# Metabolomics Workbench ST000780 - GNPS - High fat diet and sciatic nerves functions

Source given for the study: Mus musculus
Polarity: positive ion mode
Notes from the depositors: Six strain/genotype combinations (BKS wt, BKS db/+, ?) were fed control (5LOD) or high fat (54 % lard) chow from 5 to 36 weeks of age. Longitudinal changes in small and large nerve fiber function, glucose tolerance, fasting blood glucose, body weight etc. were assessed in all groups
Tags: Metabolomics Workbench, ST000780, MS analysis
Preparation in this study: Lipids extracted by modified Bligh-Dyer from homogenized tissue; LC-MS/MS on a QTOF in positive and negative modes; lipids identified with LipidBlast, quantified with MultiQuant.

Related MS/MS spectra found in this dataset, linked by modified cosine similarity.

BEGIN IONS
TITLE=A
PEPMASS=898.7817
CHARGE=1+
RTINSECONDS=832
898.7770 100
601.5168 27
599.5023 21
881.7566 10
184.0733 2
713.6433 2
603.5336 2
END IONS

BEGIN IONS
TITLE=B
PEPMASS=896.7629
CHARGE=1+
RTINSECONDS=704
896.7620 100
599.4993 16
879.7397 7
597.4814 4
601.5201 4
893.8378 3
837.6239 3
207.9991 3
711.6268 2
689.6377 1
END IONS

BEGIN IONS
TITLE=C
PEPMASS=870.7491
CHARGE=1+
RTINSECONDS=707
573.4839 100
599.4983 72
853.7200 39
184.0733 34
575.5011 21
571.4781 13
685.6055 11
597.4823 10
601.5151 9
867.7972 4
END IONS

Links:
A vs C: delta m/z 28.0325, +C2H4
A vs B: delta m/z 2.0188, +H2

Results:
A: [M+NH4]+ of TG 54:5, C57H100O6 (rule-based lipid annotation).
C: The ion is best explained as C55H100NO6+.
B: Lipid: TG 54:6 (C57H98O6, [M+NH4]+).
